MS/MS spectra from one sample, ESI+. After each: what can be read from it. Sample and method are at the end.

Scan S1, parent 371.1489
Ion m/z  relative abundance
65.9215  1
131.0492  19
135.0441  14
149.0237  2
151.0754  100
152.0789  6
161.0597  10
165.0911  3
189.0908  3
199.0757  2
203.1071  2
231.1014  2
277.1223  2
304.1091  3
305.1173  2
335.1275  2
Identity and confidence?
[M+H]+, C21H22O6, COc1ccc(CC2C(=O)OCC2Cc2ccc3c(c2)OCO3)cc1OC, 4-(1,3-benzodioxol-5-ylmethyl)-3-[(3,4-dimethoxyphenyl)methyl]oxolan-2-one [level 2]. RT = 4.5 min

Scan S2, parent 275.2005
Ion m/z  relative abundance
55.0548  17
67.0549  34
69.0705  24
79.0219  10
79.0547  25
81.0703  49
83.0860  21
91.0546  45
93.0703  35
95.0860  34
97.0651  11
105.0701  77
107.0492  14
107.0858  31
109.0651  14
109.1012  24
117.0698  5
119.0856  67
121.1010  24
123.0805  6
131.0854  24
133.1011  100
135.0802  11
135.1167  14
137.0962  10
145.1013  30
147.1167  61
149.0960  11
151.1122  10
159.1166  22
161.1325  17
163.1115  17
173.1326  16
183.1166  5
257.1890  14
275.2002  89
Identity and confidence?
C18H28O3, seen as [M+H-H2O]+: FA 18:4;O. RT = 3.4 min

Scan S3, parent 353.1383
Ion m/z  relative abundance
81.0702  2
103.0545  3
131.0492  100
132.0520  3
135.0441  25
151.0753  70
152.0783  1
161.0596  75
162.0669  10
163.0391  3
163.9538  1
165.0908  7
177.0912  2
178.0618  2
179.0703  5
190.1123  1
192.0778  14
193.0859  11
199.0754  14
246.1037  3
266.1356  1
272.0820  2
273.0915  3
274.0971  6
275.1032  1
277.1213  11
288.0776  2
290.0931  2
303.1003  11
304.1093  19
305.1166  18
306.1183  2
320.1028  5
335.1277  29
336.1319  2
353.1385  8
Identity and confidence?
4-(1,3-benzodioxol-5-ylmethyl)-3-[(3,4-dimethoxyphenyl)methyl]oxolan-2-one, C21H22O6, [M+H-H2O]+, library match (level 2). SMILES COc1ccc(CC2C(=O)OCC2Cc2ccc3c(c2)OCO3)cc1OC. RT = 4.5 min

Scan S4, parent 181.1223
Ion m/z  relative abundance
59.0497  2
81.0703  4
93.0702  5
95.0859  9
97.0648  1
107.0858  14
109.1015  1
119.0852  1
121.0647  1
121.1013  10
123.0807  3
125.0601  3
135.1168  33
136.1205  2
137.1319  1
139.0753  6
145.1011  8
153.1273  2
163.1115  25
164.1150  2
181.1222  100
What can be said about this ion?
Dihydroactinidiolide, C11H16O2, [M+H]+, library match (level 2). SMILES CC1(C)CCCC2(C)OC(=O)C=C12. RT = 3.7 min

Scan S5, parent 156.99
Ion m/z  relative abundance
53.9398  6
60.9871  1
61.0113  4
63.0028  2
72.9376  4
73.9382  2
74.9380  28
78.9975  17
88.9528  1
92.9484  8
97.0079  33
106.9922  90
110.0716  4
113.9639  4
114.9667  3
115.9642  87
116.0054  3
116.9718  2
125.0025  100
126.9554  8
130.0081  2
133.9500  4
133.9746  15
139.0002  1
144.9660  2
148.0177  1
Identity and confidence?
Unknown. RT = 3.6 min

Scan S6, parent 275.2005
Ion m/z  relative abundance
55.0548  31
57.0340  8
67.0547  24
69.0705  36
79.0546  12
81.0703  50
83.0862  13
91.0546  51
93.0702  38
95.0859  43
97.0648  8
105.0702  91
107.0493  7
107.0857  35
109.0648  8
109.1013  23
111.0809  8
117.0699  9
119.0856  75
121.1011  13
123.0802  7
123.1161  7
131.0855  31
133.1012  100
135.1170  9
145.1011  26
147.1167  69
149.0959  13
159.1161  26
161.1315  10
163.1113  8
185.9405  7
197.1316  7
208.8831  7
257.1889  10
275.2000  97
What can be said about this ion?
[M+H-H2O]+ of FA 18:4;O, C18H28O3; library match, given at the level the spectrum supports. RT = 4.0 min

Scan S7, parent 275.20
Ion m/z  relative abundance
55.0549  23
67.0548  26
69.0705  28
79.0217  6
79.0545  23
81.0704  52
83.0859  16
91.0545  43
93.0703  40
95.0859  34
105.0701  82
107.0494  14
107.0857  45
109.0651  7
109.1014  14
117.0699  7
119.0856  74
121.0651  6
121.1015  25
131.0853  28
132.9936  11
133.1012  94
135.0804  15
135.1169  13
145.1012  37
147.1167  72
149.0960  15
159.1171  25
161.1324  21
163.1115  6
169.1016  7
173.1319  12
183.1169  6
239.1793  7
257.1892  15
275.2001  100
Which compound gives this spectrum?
Lipid FA 18:4;O (C18H28O3, [M+H-H2O]+), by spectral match. RT = 3.9 min

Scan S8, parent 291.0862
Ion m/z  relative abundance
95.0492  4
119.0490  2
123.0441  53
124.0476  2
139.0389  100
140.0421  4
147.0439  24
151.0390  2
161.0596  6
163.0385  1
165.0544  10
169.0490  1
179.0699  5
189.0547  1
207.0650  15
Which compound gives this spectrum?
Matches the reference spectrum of epicatechin. Formula C15H14O6, ion [M+H]+, structure Oc1cc(O)c2c(c1)OC(c1ccc(O)c(O)c1)C(O)C2. Alternative with the same formula: 3`,4,4`,5,7-Pentahydroxyflavan (Oc1cc(O)c2c(c1)OC(c1ccc(O)c(O)c1)CC2O). RT = 1.5 min

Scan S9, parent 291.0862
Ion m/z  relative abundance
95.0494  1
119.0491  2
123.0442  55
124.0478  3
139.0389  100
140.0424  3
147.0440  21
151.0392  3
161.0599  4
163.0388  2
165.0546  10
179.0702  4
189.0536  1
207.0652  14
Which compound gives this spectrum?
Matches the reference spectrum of epicatechin. Formula C15H14O6, ion [M+H]+, structure Oc1cc(O)c2c(c1)OC(c1ccc(O)c(O)c1)C(O)C2. Could also be 3`,4,4`,5,7-Pentahydroxyflavan (Oc1cc(O)c2c(c1)OC(c1ccc(O)c(O)c1)CC2O). RT = 1.3 min

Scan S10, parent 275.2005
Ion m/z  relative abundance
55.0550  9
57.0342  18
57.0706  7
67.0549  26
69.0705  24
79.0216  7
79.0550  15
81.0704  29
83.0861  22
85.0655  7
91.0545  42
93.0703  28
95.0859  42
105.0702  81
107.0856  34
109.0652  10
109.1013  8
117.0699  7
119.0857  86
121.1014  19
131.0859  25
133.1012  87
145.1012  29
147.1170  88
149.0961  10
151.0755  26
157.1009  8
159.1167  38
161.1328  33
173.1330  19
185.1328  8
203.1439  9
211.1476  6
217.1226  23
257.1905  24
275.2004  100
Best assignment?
FA 18:4;O, C18H28O3, [M+H-H2O]+ (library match). RT = 4.5 min

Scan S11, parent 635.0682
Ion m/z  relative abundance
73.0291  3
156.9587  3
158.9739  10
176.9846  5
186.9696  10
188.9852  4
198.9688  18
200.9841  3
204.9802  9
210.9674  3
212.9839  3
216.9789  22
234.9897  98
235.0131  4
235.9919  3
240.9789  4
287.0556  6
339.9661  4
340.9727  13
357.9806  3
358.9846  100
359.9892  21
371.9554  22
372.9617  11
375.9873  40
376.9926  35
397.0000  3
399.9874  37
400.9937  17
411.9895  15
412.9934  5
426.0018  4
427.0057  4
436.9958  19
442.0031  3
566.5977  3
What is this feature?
Unknown. RT = 2.0 min

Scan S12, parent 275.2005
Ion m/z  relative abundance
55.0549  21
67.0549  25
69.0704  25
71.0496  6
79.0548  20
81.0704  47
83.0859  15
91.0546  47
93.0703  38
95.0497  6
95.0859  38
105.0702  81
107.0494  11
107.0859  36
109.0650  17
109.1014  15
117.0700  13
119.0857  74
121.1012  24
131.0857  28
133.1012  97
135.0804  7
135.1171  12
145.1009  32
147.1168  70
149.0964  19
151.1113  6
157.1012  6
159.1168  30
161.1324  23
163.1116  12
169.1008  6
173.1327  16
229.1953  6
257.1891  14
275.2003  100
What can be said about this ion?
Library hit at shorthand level: FA 18:4;O | C18H28O3 | [M+H-H2O]+. RT = 4.2 min

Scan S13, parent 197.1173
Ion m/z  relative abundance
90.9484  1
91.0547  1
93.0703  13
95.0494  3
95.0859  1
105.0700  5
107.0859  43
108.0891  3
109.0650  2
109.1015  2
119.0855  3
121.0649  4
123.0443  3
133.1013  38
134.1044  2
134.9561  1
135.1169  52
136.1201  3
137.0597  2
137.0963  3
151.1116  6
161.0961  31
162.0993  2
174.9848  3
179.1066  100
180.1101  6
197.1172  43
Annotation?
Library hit: Loliolide; C11H16O3; [M+H]+; CC1(C)CC(O)CC2(C)OC(=O)C=C12. RT = 2.3 min

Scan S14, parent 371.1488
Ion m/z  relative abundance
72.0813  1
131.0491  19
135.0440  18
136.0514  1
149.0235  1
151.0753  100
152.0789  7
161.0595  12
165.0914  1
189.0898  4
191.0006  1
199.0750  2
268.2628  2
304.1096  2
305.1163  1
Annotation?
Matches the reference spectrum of 4-(1,3-benzodioxol-5-ylmethyl)-3-[(3,4-dimethoxyphenyl)methyl]oxolan-2-one. Formula C21H22O6, ion [M+H]+, structure COc1ccc(CC2C(=O)OCC2Cc2ccc3c(c2)OCO3)cc1OC. RT = 4.5 min

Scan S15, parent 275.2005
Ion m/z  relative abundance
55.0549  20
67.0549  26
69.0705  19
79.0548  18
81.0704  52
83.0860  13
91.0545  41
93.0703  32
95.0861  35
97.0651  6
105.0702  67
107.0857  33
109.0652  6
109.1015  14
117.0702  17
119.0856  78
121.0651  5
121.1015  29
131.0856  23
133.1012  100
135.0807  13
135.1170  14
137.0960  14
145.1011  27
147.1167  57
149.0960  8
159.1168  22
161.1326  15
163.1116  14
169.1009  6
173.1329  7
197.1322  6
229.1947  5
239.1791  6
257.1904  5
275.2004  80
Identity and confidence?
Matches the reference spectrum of FA 18:4;O: C18H28O3, ion [M+H-H2O]+. Only the carbons, unsaturation and extra oxygens of the chain are known. RT = 4.2 min

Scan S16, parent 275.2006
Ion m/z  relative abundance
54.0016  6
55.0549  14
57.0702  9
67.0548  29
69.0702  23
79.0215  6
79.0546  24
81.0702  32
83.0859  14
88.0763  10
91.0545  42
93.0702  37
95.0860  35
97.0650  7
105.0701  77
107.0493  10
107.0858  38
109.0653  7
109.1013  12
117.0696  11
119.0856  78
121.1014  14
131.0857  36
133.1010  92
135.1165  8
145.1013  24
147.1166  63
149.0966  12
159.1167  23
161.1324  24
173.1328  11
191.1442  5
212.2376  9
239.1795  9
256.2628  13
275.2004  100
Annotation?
Lipid FA 18:4;O (C18H28O3, [M+H-H2O]+), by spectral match. Only the carbons, unsaturation and extra oxygens of the chain are known. RT = 4.4 min

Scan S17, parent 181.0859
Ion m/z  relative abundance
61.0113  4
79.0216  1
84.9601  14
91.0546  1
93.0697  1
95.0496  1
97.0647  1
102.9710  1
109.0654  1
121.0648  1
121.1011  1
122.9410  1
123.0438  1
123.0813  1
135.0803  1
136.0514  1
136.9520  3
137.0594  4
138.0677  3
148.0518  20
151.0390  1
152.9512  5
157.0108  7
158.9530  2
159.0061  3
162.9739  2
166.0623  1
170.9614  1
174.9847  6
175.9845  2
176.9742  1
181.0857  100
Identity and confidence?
No confident match or formula. RT = 1.7 min

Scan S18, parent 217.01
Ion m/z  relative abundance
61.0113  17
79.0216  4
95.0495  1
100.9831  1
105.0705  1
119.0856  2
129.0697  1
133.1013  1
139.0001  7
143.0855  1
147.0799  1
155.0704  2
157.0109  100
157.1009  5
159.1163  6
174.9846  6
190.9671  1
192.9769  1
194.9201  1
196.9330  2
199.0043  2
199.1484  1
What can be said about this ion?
Not annotated. RT = 4.1 min

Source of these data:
Species: Euphorbiaceae
MS platform: Q-Exactive Plus
Preparation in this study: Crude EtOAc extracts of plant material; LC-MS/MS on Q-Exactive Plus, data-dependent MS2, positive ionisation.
Setting: New Caledonia
Extract: ethyl acetate
Method: Q-Exactive Plus, ddMS2, positive mode
Material: plant crude extract
Study: New Caledonian Euphorbiaceae part2
